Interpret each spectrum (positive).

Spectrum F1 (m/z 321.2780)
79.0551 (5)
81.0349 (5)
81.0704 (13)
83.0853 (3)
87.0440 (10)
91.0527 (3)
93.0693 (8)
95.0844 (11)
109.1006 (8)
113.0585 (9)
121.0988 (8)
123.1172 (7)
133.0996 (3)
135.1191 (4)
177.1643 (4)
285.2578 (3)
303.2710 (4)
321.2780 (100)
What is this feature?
Composition C21H37O2+; not identified further. Retention time: 308 s.
Assigned peaks: 321.2780 C21H37O2+ precursor | 285.2578 C21H33+ | 177.1643 C13H21+ | 123.1172 C9H15+ | 113.0585 C6H9O2+ | 109.1006 C8H13+ | 95.0844 C7H11+ | 93.0693 C7H9+ | 87.0440 C4H7O2+ | 83.0853 C6H11+ | 81.0704 C6H9+

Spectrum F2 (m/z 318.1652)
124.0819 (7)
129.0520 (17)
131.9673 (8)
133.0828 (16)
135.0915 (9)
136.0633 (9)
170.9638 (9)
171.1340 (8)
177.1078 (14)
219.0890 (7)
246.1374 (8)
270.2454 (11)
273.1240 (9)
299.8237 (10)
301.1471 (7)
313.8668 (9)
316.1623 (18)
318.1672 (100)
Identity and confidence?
No annotation. Retention time: 77 s.

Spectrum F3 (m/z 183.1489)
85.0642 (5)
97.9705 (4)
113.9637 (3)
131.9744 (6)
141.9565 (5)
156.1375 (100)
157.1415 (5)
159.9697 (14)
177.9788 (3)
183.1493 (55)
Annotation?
C10H19N2O+; most likely C10H18N2O as [M+H]+. No structure assigned. Retention time: 69 s.
Assigned peaks: 183.1493 C10H19N2O+ precursor | 156.1375 C9H18NO+ | 85.0642 C5H9O+

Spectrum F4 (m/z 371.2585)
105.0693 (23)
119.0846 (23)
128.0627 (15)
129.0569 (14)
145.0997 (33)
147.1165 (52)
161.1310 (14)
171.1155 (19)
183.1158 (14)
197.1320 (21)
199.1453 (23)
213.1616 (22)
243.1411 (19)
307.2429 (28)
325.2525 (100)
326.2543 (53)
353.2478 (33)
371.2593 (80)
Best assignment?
Composition C24H35O3+; not identified further. Likely class: Steroids and steroid derivatives. Retention time: 210 s.
Ranked candidates for C24H34O3 [M+H]+: 0.10 CC(CCC(=O)O)C1CCC2C3C=CC4C=CCCC4(C)C3CC(=O)C12C (in silico) | 0.04 3-Oxo-5beta-chola-8(14),11-dien-24-oic Acid, CC(CCC(=O)O)C1CCC2=C3CCC4CC(=O)CCC4(C)C3C=CC21C | 0.86 none of these
Assigned peaks: 371.2593 C24H35O3+ precursor | 353.2478 C24H33O2+ | 325.2525 C23H33O+ | 307.2429 C23H31+ | 197.1320 C15H17+ | 183.1158 C14H15+ | 171.1155 C13H15+ | 161.1310 C12H17+ | 147.1165 C11H15+ | 128.0627 C10H8+• | 119.0846 C9H11+ | 105.0693 C8H9+

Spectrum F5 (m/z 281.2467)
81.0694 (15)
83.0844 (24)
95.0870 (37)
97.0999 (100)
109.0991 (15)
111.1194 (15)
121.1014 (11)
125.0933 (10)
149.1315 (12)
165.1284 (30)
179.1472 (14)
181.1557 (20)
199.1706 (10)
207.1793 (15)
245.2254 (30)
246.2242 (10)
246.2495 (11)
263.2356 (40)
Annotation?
Composition C18H33O2+; not identified further. Retention time: 362 s.
Assigned peaks: 263.2356 C18H31O+ | 245.2254 C18H29+ | 149.1315 C11H17+ | 121.1014 C9H13+ | 97.0999 C7H13+ | 83.0844 C6H11+ | 81.0694 C6H9+

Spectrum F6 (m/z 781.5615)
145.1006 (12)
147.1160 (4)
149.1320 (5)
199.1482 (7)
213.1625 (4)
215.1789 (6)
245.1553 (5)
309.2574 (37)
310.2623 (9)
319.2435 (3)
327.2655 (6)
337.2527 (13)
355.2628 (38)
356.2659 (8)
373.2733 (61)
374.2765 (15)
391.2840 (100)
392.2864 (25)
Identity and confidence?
Composition C48H77O8+; not identified further. Retention time: 207 s.
Assigned peaks: 391.2840 C24H39O4+ | 373.2733 C24H37O3+ | 355.2628 C24H35O2+ | 337.2527 C24H33O+ | 327.2655 C23H35O+ | 309.2574 C23H33+ | 215.1789 C16H23+ | 199.1482 C15H19+ | 149.1320 C11H17+ | 145.1006 C11H13+

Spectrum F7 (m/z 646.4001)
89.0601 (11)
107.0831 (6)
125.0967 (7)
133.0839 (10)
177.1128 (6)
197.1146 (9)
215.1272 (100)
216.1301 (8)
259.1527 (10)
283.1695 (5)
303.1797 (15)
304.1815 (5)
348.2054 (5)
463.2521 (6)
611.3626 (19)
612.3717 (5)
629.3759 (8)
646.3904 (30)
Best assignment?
C29H60NO14+; most likely C29H56O14 as [M+NH4]+. No structure assigned. Retention time: 164 s.
Ranked candidates for C29H56O14 [M+NH4]+: 0.16 O=C(O)CCCCCCCC(=O)OCCOCCOCCOCCOCCOCCOCCOCCOCCOCCO (in silico) | 0.84 none of these
Assigned peaks: 629.3759 C29H57O14+ | 611.3626 C29H55O13+ | 303.1797 C15H27O6+ | 283.1695 C19H23O2+ | 259.1527 C13H23O5+ | 215.1272 C11H19O4+ | 125.0967 C8H13O+ | 89.0601 C4H9O2+

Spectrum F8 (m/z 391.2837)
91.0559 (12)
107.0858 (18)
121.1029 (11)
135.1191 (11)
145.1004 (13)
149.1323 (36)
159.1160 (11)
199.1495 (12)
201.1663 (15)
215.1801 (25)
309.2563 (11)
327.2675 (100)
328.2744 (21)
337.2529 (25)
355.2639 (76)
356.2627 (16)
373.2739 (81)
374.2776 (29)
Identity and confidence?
C24H39O4+; most likely C24H38O4 as [M+H]+. No structure assigned. Retention time: 202 s.
Ranked candidates for C24H38O4 [M+H]+: 0.20 12-Ketolithocholic acid, CC(CCC(=O)O)C1CCC2C3CCC4CC(O)CCC4(C)C3CC(=O)C12C | 0.06 3beta-Hydroxy-11-oxo-5beta-cholan-24-oic Acid, CC(CCC(=O)O)C1CCC2C3CCC4CC(O)CCC4(C)C3C(=O)CC12C | 0.06 3a,7k-chenodeoxy-cholic-acid, CC(CCC(=O)O)C1CCC2C3C(=O)CC4CC(O)CCC4(C)C3CCC12C | 0.03 7beta-Hydroxy-12-oxo-5beta-cholan-24-oic Acid, CC(CCC(=O)O)C1CCC2C3C(O)CC4CCCCC4(C)C3CC(=O)C12C | 0.65 none of these
Assigned peaks: 373.2739 C24H37O3+ | 355.2639 C24H35O2+ | 337.2529 C24H33O+ | 328.2744 C23H36O+• | 327.2675 C23H35O+ | 309.2563 C23H33+ | 215.1801 C16H23+ | 159.1160 C12H15+ | 149.1323 C11H17+ | 145.1004 C11H13+ | 107.0858 C8H11+

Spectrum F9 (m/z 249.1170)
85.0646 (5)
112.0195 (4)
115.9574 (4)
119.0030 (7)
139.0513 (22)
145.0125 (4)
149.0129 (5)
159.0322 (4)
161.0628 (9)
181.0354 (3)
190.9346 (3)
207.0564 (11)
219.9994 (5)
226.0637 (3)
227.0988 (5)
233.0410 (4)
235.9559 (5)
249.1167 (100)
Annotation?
Unassigned. Retention time: 38 s.

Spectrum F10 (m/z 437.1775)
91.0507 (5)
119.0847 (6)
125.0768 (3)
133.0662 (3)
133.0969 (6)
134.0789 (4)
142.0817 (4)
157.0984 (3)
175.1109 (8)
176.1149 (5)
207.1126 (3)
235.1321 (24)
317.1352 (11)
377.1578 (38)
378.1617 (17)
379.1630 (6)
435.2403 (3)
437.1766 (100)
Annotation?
C20H30NaO9+; most likely C20H30O9 as [M+Na]+. No structure assigned. Likely class: Carboxylic acids and derivatives. Retention time: 169 s.
Ranked candidates for C20H30O9 [M+Na]+: 0.11 C=C(CCOC(C)=O)CC1CC(OC(C)=O)C(OC(C)=O)C(CCOC(C)=O)O1 | 0.09 CC(=O)OC(C)CC(CC(CC1CC2CC(CC(=O)O2)O1)OC(C)=O)OC(C)=O (in silico) | 0.05 CC(=O)OC(C)CC(CC(CC1CC(OC(C)=O)C=CO1)OC(C)=O)OC(C)=O (in silico) | 0.04 C=CC(CC(COC(C)=O)OC(C)=O)OC(C=C)CC(COC(C)=O)OC(C)=O | 0.71 none of these
Assigned peaks: 437.1766 C20H30NaO9+ precursor | 317.1352 C16H22NaO5+ | 235.1321 C14H19O3+ | 175.1109 C12H15O+ | 119.0847 C9H11+

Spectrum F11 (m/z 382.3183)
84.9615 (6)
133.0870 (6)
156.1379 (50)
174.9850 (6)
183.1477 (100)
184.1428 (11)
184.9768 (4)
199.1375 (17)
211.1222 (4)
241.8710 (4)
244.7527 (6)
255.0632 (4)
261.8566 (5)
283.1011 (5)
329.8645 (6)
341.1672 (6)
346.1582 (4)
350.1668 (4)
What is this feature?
Unknown. Retention time: 73 s.

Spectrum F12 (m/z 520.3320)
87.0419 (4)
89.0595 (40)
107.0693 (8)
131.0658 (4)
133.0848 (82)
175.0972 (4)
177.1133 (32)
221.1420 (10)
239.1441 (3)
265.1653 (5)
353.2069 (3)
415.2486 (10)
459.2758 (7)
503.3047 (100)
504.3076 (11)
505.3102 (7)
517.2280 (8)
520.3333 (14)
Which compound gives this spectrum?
Composition C22H50NO12+; not identified further. Retention time: 39 s.
Assigned peaks: 520.3333 C22H50NO12+ precursor | 503.3047 C22H47O12+ | 459.2758 C20H43O11+ | 265.1653 C12H25O6+ | 177.1133 C11H15NO+• | 133.0848 C6H13O3+ | 107.0693 C4H11O3+ | 89.0595 C4H9O2+

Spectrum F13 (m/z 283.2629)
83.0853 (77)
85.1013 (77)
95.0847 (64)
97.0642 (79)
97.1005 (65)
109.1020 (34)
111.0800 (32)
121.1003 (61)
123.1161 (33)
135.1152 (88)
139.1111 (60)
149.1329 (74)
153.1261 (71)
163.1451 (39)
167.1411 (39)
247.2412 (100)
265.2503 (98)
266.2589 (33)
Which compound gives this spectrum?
Composition C18H35O2+; not identified further. Retention time: 294 s.
Assigned peaks: 265.2503 C18H33O+ | 247.2412 C18H31+ | 153.1261 C10H17O+ | 149.1329 C11H17+ | 139.1111 C9H15O+ | 123.1161 C9H15+ | 121.1003 C9H13+ | 111.0800 C7H11O+ | 97.1005 C7H13+ | 97.0642 C6H9O+ | 95.0847 C7H11+ | 85.1013 C6H13+ | 83.0853 C6H11+

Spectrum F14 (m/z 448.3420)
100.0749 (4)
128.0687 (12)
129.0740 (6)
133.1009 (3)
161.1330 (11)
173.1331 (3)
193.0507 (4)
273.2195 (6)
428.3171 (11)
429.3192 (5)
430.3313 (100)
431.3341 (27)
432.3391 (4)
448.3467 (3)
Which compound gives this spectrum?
Composition C27H46NO4+; not identified further. Likely class: Steroids and steroid derivatives. Retention time: 175 s.
Assigned peaks: 430.3313 C27H44NO3+ | 273.2195 C19H29O+ | 161.1330 C12H17+

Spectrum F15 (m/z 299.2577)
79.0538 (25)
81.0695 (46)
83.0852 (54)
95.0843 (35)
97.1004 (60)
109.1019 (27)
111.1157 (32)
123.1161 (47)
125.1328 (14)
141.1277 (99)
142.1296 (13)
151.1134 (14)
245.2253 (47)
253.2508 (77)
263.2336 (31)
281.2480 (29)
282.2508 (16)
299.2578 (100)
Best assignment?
Composition C18H35O3+; not identified further. Retention time: 306 s.
Assigned peaks: 299.2578 C18H35O3+ precursor | 281.2480 C18H33O2+ | 253.2508 C17H33O+ | 245.2253 C18H29+ | 141.1277 C9H17O+ | 125.1328 C9H17+ | 123.1161 C9H15+ | 111.1157 C8H15+ | 97.1004 C7H13+ | 95.0843 C7H11+ | 83.0852 C6H11+ | 81.0695 C6H9+ | 79.0538 C6H7+

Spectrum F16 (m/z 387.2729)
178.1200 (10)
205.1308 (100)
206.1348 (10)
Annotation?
Composition C20H36N4NaO2+; not identified further. Retention time: 70 s.
Assigned peaks: 205.1308 C10H18N2NaO+ | 178.1200 C9H17NNaO+

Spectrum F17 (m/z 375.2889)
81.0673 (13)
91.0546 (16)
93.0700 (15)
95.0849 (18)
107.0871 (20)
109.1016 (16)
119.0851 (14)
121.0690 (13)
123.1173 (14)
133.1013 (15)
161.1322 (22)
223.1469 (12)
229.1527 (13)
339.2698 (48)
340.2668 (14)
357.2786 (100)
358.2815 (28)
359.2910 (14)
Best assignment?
Composition C24H39O3+; not identified further. Likely class: Steroids and steroid derivatives. Retention time: 213 s.
Assigned peaks: 357.2786 C24H37O2+ | 161.1322 C12H17+ | 133.1013 C10H13+ | 123.1173 C9H15+ | 119.0851 C9H11+ | 109.1016 C8H13+ | 95.0849 C7H11+ | 93.0700 C7H9+ | 91.0546 C7H7+

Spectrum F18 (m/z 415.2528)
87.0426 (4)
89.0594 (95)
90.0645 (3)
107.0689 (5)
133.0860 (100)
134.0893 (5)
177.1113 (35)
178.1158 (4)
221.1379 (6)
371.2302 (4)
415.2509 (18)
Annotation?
Composition C18H39O10+; not identified further. Likely class: Organooxygen compounds. Retention time: 31 s.
Assigned peaks: 415.2509 C18H39O10+ precursor | 221.1379 C10H21O5+ | 177.1113 C8H17O4+ | 133.0860 C6H13O3+ | 89.0594 C4H9O2+

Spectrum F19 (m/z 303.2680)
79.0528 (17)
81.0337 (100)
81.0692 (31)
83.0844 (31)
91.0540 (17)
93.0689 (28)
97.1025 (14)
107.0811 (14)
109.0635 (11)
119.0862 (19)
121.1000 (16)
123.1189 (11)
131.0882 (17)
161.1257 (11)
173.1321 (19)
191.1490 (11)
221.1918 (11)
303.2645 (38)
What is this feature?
Composition C21H35O+; not identified further. Retention time: 347 s.
Assigned peaks: 303.2645 C21H35O+ precursor | 173.1321 C13H17+ | 121.1000 C9H13+ | 109.0635 C7H9O+ | 93.0689 C7H9+ | 91.0540 C7H7+ | 83.0844 C6H11+ | 81.0692 C6H9+ | 81.0337 C5H5O+

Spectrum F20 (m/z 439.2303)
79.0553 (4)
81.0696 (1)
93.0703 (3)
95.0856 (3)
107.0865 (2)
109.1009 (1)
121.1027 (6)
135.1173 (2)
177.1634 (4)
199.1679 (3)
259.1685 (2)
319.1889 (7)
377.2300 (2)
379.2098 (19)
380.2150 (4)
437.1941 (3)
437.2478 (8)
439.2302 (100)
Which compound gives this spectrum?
C21H36NaO8+; most likely C21H36O8 as [M+Na]+. No structure assigned. Retention time: 228 s.
Assigned peaks: 439.2302 C21H36NaO8+ precursor | 377.2300 C20H34NaO5+ | 199.1679 C12H23O2+ | 177.1634 C13H21+ | 135.1173 C10H15+ | 109.1009 C8H13+ | 95.0856 C7H11+ | 93.0703 C7H9+ | 81.0696 C6H9+

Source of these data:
Organism: Homo sapiens
Instrument: maXis
Preparation in this study: Fecal swab heads extracted with 90% ethanol-water, sonicated, dried and resuspended; reverse-phase C18 UHPLC on Bruker Impact HD qTOF, positive ESI, data-dependent MS/MS.
Study design: Fecal swab extracts from American Gut participants were profiled by untargeted LC-MS/MS. The design compares people who eat more than 30 types of plants per week with those who eat fewer than 10.
This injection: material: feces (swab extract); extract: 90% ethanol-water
Study: AMG Veg 500 09222016
